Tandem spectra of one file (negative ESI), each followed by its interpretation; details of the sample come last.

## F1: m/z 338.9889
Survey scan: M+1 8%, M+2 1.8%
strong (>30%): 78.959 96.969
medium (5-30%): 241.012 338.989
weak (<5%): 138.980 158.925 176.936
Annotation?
Likely formula C6H14O12P2 ([M-H]-, ion C6H13O12P2-). Class: Organooxygen compounds. Confidence 0.99. Eluted at 789 s. CE 35.
Chance of each structure for C6H14O12P2 [M-H]-: Fosfructose, O=P(O)(O)OCC1OC(O)(COP(=O)(O)O)C(O)C1O (0.30) | 1,6-di-O-phosphono-fructose, O=C(COP(=O)(O)O)C(O)C(O)C(O)COP(=O)(O)O (0.14) | Fructose 2,6-bisphosphate, O=P(O)(O)OCC1OC(CO)(OP(=O)(O)O)C(O)C1O (0.13) | other (0.43)
Peak assignments: m/z 78.959 O3P- | m/z 96.969 H2O4P- | m/z 241.012 C6H10O8P- loss of H3PO4 | m/z 338.989 C6H13O12P2- precursor

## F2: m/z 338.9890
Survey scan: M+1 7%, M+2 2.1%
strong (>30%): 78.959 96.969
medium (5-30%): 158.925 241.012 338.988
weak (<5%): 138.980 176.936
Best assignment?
Likely formula C6H14O12P2 ([M-H]-, ion C6H13O12P2-). Class: Organooxygen compounds. Confidence 0.99. Eluted at 832 s. CE 35.
Chance of each structure for C6H14O12P2 [M-H]-: Fosfructose, O=P(O)(O)OCC1OC(O)(COP(=O)(O)O)C(O)C1O (0.30) | 1,6-di-O-phosphono-fructose, O=C(COP(=O)(O)O)C(O)C(O)C(O)COP(=O)(O)O (0.14) | Fructose 2,6-bisphosphate, O=P(O)(O)OCC1OC(CO)(OP(=O)(O)O)C(O)C1O (0.13) | other (0.43)
Peak assignments: m/z 78.959 O3P- | m/z 96.969 H2O4P- | m/z 241.012 C6H10O8P- loss of H3PO4 | m/z 338.988 C6H13O12P2- precursor

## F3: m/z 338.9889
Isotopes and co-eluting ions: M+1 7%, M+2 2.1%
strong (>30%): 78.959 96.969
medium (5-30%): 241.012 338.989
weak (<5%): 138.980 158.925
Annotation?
Likely formula C6H14O12P2 ([M-H]-, ion C6H13O12P2-). Class: Organooxygen compounds. Confidence 0.99. Eluted at 800 s. CE 35.
Chance of each structure for C6H14O12P2 [M-H]-: Fosfructose, O=P(O)(O)OCC1OC(O)(COP(=O)(O)O)C(O)C1O (0.30) | 1,6-di-O-phosphono-fructose, O=C(COP(=O)(O)O)C(O)C(O)C(O)COP(=O)(O)O (0.14) | Fructose 2,6-bisphosphate, O=P(O)(O)OCC1OC(CO)(OP(=O)(O)O)C(O)C1O (0.13) | other (0.43)
Peak assignments: m/z 78.959 O3P- | m/z 96.969 H2O4P- | m/z 241.012 C6H10O8P- loss of H3PO4 | m/z 338.989 C6H13O12P2- precursor

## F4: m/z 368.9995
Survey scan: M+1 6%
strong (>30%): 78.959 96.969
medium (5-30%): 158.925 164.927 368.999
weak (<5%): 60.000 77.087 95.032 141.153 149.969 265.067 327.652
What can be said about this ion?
Likely formula C7H16O13P2 ([M-H]-, ion C7H15O13P2-). Class: Organooxygen compounds. Confidence 0.96. Eluted at 813 s. CE 35.
Chance of each structure for C7H16O13P2 [M-H]-: sedoheptulose 1,7-bisphosphate, O=C(COP(=O)(O)O)C(O)C(O)C(O)C(O)COP(=O)(O)O (0.15) | O=P(O)(O)OCC1OC(O)(COP(=O)(O)O)C(O)C(O)C1O (in silico) (0.09) | O=C(CO)C(O)C(O)C(O)C(O)COP(=O)(O)OP(=O)(O)O (0.06) | glycero-manno-heptose 1,7-bisphosphate, O=P(O)(O)OCC(O)C1OC(OP(=O)(O)O)C(O)C(O)C1O (0.04) | other (0.66)
Peak assignments: m/z 78.959 O3P- | m/z 96.969 H2O4P- | m/z 368.999 C7H15O13P2- precursor

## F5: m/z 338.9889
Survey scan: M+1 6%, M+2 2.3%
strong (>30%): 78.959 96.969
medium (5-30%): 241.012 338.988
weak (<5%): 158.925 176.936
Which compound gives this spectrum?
Likely formula C6H14O12P2 ([M-H]-, ion C6H13O12P2-). Class: Organooxygen compounds. Confidence 0.99. Eluted at 837 s. CE 35.
Chance of each structure for C6H14O12P2 [M-H]-: Fosfructose, O=P(O)(O)OCC1OC(O)(COP(=O)(O)O)C(O)C1O (0.30) | 1,6-di-O-phosphono-fructose, O=C(COP(=O)(O)O)C(O)C(O)C(O)COP(=O)(O)O (0.14) | Fructose 2,6-bisphosphate, O=P(O)(O)OCC1OC(CO)(OP(=O)(O)O)C(O)C1O (0.13) | other (0.43)
Peak assignments: m/z 78.959 O3P- | m/z 96.969 H2O4P- | m/z 241.012 C6H10O8P- loss of H3PO4 | m/z 338.988 C6H13O12P2- precursor

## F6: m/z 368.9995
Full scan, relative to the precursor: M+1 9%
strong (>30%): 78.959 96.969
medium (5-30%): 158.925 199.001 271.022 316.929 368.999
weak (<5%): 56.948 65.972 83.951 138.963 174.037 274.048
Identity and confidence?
Likely formula C7H16O13P2 ([M-H]-, ion C7H15O13P2-). Class: Organooxygen compounds. Confidence 0.98. Eluted at 840 s. CE 35.
Chance of each structure for C7H16O13P2 [M-H]-: sedoheptulose 1,7-bisphosphate, O=C(COP(=O)(O)O)C(O)C(O)C(O)C(O)COP(=O)(O)O (0.15) | O=P(O)(O)OCC1OC(O)(COP(=O)(O)O)C(O)C(O)C1O (in silico) (0.09) | O=C(CO)C(O)C(O)C(O)C(O)COP(=O)(O)OP(=O)(O)O (0.06) | glycero-manno-heptose 1,7-bisphosphate, O=P(O)(O)OCC(O)C1OC(OP(=O)(O)O)C(O)C(O)C1O (0.04) | other (0.66)
Peak assignments: m/z 78.959 O3P- | m/z 96.969 H2O4P- | m/z 199.001 C4H8O7P- | m/z 271.022 C7H12O9P- loss of H3PO4 | m/z 368.999 C7H15O13P2- precursor

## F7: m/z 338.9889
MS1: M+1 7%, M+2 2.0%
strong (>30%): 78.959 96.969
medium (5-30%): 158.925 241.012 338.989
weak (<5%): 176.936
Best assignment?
Likely formula C6H14O12P2 ([M-H]-, ion C6H13O12P2-). Class: Organooxygen compounds. Confidence 0.99. Eluted at 795 s. CE 35.
Chance of each structure for C6H14O12P2 [M-H]-: Fosfructose, O=P(O)(O)OCC1OC(O)(COP(=O)(O)O)C(O)C1O (0.30) | 1,6-di-O-phosphono-fructose, O=C(COP(=O)(O)O)C(O)C(O)C(O)COP(=O)(O)O (0.14) | Fructose 2,6-bisphosphate, O=P(O)(O)OCC1OC(CO)(OP(=O)(O)O)C(O)C1O (0.13) | other (0.43)
Peak assignments: m/z 78.959 O3P- | m/z 96.969 H2O4P- | m/z 241.012 C6H10O8P- loss of H3PO4 | m/z 338.989 C6H13O12P2- precursor

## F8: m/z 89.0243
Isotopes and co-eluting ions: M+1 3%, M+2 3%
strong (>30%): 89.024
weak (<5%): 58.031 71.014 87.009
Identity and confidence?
Likely formula C3H6O3 ([M-H]-, ion C3H5O3-). Confidence 0.97. Eluted at 817 s. CE 35.
Chance of each structure for C3H6O3 [M-H]-: Lactic acid, CC(O)C(=O)O (0.30) | Dihydroxyacetone, O=C(CO)CO (0.09) | other (0.61)
Peak assignments: m/z 71.014 C3H3O2- loss of H2O | m/z 89.024 C3H5O3- precursor

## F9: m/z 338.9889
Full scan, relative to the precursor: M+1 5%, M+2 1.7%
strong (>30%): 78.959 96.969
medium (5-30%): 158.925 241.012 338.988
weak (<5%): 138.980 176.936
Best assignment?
Likely formula C6H14O12P2 ([M-H]-, ion C6H13O12P2-). Class: Organooxygen compounds. Confidence 0.99. Eluted at 811 s. CE 35.
Chance of each structure for C6H14O12P2 [M-H]-: Fosfructose, O=P(O)(O)OCC1OC(O)(COP(=O)(O)O)C(O)C1O (0.30) | 1,6-di-O-phosphono-fructose, O=C(COP(=O)(O)O)C(O)C(O)C(O)COP(=O)(O)O (0.14) | Fructose 2,6-bisphosphate, O=P(O)(O)OCC1OC(CO)(OP(=O)(O)O)C(O)C1O (0.13) | other (0.43)
Peak assignments: m/z 78.959 O3P- | m/z 96.969 H2O4P- | m/z 241.012 C6H10O8P- loss of H3PO4 | m/z 338.988 C6H13O12P2- precursor

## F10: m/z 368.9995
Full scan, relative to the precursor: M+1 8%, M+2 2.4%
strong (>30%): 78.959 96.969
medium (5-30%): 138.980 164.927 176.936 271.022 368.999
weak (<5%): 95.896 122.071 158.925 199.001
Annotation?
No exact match. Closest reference: Fructose 1,6-biphosphate, O=C(C(O)COP(=O)(O)O)C(O)C(O)COP(=O)(O)O ([M-H]- 338.9888), shifted by +30.0106 (+CH2O). That gives C7H16O13P2 ([M-H]-). Eluted at 829 s. CE 35.
Peak assignments: m/z 78.959 O3P- | m/z 96.969 H2O4P- | m/z 138.980 C2H4O5P- | m/z 199.001 C4H8O7P- | m/z 271.022 C7H12O9P- loss of H3PO4 | m/z 368.999 C7H15O13P2- precursor

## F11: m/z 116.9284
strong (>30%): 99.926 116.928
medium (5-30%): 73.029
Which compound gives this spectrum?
Unknown. Eluted at 832 s. CE 35.

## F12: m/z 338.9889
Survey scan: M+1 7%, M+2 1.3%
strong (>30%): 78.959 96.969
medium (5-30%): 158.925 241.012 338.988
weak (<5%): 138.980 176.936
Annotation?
Likely formula C6H14O12P2 ([M-H]-, ion C6H13O12P2-). Class: Organooxygen compounds. Confidence 0.99. Eluted at 806 s. CE 35.
Chance of each structure for C6H14O12P2 [M-H]-: Fosfructose, O=P(O)(O)OCC1OC(O)(COP(=O)(O)O)C(O)C1O (0.30) | 1,6-di-O-phosphono-fructose, O=C(COP(=O)(O)O)C(O)C(O)C(O)COP(=O)(O)O (0.14) | Fructose 2,6-bisphosphate, O=P(O)(O)OCC1OC(CO)(OP(=O)(O)O)C(O)C1O (0.13) | other (0.43)
Peak assignments: m/z 78.959 O3P- | m/z 96.969 H2O4P- | m/z 241.012 C6H10O8P- loss of H3PO4 | m/z 338.988 C6H13O12P2- precursor

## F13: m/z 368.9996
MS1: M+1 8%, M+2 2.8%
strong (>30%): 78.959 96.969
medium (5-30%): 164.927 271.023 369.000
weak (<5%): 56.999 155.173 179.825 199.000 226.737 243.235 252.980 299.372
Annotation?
Likely formula C7H16O13P2 ([M-H]-, ion C7H15O13P2-). Class: Organooxygen compounds. Confidence 0.97. Eluted at 834 s. CE 35.
Chance of each structure for C7H16O13P2 [M-H]-: sedoheptulose 1,7-bisphosphate, O=C(COP(=O)(O)O)C(O)C(O)C(O)C(O)COP(=O)(O)O (0.15) | O=P(O)(O)OCC1OC(O)(COP(=O)(O)O)C(O)C(O)C1O (in silico) (0.09) | O=C(CO)C(O)C(O)C(O)C(O)COP(=O)(O)OP(=O)(O)O (0.06) | glycero-manno-heptose 1,7-bisphosphate, O=P(O)(O)OCC(O)C1OC(OP(=O)(O)O)C(O)C(O)C1O (0.04) | other (0.66)
Peak assignments: m/z 78.959 O3P- | m/z 96.969 H2O4P- | m/z 199.000 C4H8O7P- | m/z 271.023 C7H12O9P- loss of H3PO4 | m/z 369.000 C7H15O13P2- precursor

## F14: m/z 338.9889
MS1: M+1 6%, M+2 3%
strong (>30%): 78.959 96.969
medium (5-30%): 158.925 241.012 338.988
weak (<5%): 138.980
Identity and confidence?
Likely formula C6H14O12P2 ([M-H]-, ion C6H13O12P2-). Class: Organooxygen compounds. Confidence 0.99. Eluted at 821 s. CE 35.
Chance of each structure for C6H14O12P2 [M-H]-: Fosfructose, O=P(O)(O)OCC1OC(O)(COP(=O)(O)O)C(O)C1O (0.30) | 1,6-di-O-phosphono-fructose, O=C(COP(=O)(O)O)C(O)C(O)C(O)COP(=O)(O)O (0.14) | Fructose 2,6-bisphosphate, O=P(O)(O)OCC1OC(CO)(OP(=O)(O)O)C(O)C1O (0.13) | other (0.43)
Peak assignments: m/z 78.959 O3P- | m/z 96.969 H2O4P- | m/z 241.012 C6H10O8P- loss of H3PO4 | m/z 338.988 C6H13O12P2- precursor

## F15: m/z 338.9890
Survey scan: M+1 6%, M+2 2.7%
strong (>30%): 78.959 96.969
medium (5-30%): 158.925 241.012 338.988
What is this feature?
Likely formula C6H14O12P2 ([M-H]-, ion C6H13O12P2-). Class: Organooxygen compounds. Confidence 0.99. Eluted at 816 s. CE 35.
Chance of each structure for C6H14O12P2 [M-H]-: Fosfructose, O=P(O)(O)OCC1OC(O)(COP(=O)(O)O)C(O)C1O (0.30) | 1,6-di-O-phosphono-fructose, O=C(COP(=O)(O)O)C(O)C(O)C(O)COP(=O)(O)O (0.14) | Fructose 2,6-bisphosphate, O=P(O)(O)OCC1OC(CO)(OP(=O)(O)O)C(O)C1O (0.13) | other (0.43)
Peak assignments: m/z 78.959 O3P- | m/z 96.969 H2O4P- | m/z 241.012 C6H10O8P- loss of H3PO4 | m/z 338.988 C6H13O12P2- precursor

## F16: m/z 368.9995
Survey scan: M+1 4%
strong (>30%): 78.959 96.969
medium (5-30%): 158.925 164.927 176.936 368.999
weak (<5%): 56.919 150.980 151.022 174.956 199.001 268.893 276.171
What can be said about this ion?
Likely formula C7H16O13P2 ([M-H]-, ion C7H15O13P2-). Class: Organooxygen compounds. Confidence 0.97. Eluted at 824 s. CE 35.
Chance of each structure for C7H16O13P2 [M-H]-: sedoheptulose 1,7-bisphosphate, O=C(COP(=O)(O)O)C(O)C(O)C(O)C(O)COP(=O)(O)O (0.15) | O=P(O)(O)OCC1OC(O)(COP(=O)(O)O)C(O)C(O)C1O (in silico) (0.09) | O=C(CO)C(O)C(O)C(O)C(O)COP(=O)(O)OP(=O)(O)O (0.06) | glycero-manno-heptose 1,7-bisphosphate, O=P(O)(O)OCC(O)C1OC(OP(=O)(O)O)C(O)C(O)C1O (0.04) | other (0.66)
Peak assignments: m/z 78.959 O3P- | m/z 96.969 H2O4P- | m/z 174.956 CH5O6P2- | m/z 199.001 C4H8O7P- | m/z 368.999 C7H15O13P2- precursor

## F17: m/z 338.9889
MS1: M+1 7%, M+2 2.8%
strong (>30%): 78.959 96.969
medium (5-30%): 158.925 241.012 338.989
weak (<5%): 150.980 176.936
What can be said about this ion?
Likely formula C6H14O12P2 ([M-H]-, ion C6H13O12P2-). Class: Organooxygen compounds. Confidence 0.99. Eluted at 827 s. CE 35.
Chance of each structure for C6H14O12P2 [M-H]-: Fosfructose, O=P(O)(O)OCC1OC(O)(COP(=O)(O)O)C(O)C1O (0.30) | 1,6-di-O-phosphono-fructose, O=C(COP(=O)(O)O)C(O)C(O)C(O)COP(=O)(O)O (0.14) | Fructose 2,6-bisphosphate, O=P(O)(O)OCC1OC(CO)(OP(=O)(O)O)C(O)C1O (0.13) | other (0.43)
Peak assignments: m/z 78.959 O3P- | m/z 96.969 H2O4P- | m/z 241.012 C6H10O8P- loss of H3PO4 | m/z 338.989 C6H13O12P2- precursor

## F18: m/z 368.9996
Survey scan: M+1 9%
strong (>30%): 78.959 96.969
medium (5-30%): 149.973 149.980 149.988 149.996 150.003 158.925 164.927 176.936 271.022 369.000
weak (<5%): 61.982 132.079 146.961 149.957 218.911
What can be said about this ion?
Likely formula C7H16O13P2 ([M-H]-, ion C7H15O13P2-). Class: Organooxygen compounds. Confidence 0.95. Eluted at 804 s. CE 35.
Chance of each structure for C7H16O13P2 [M-H]-: sedoheptulose 1,7-bisphosphate, O=C(COP(=O)(O)O)C(O)C(O)C(O)C(O)COP(=O)(O)O (0.15) | O=P(O)(O)OCC1OC(O)(COP(=O)(O)O)C(O)C(O)C1O (in silico) (0.09) | O=C(CO)C(O)C(O)C(O)C(O)COP(=O)(O)OP(=O)(O)O (0.06) | glycero-manno-heptose 1,7-bisphosphate, O=P(O)(O)OCC(O)C1OC(OP(=O)(O)O)C(O)C(O)C1O (0.04) | other (0.66)
Peak assignments: m/z 78.959 O3P- | m/z 96.969 H2O4P- | m/z 271.022 C7H12O9P- loss of H3PO4 | m/z 369.000 C7H15O13P2- precursor

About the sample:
Species: Homo sapiens
Acquired on: Thermo Fusion Tribrid Orbitrap
Preparation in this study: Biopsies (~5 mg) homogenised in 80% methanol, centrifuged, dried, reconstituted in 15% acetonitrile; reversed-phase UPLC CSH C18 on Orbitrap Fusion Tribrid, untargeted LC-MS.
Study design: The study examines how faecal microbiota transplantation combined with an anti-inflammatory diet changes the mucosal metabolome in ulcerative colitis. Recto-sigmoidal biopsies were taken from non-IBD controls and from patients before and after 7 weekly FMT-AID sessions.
Sample metadata: treatment: before FMT-AID; clinical group: ulcerative colitis; material: colon biopsy; chromatography: Reversed phase; ACQUITY UPLC CSH C18 (100 x 1 mm, 1.7 um)
Project: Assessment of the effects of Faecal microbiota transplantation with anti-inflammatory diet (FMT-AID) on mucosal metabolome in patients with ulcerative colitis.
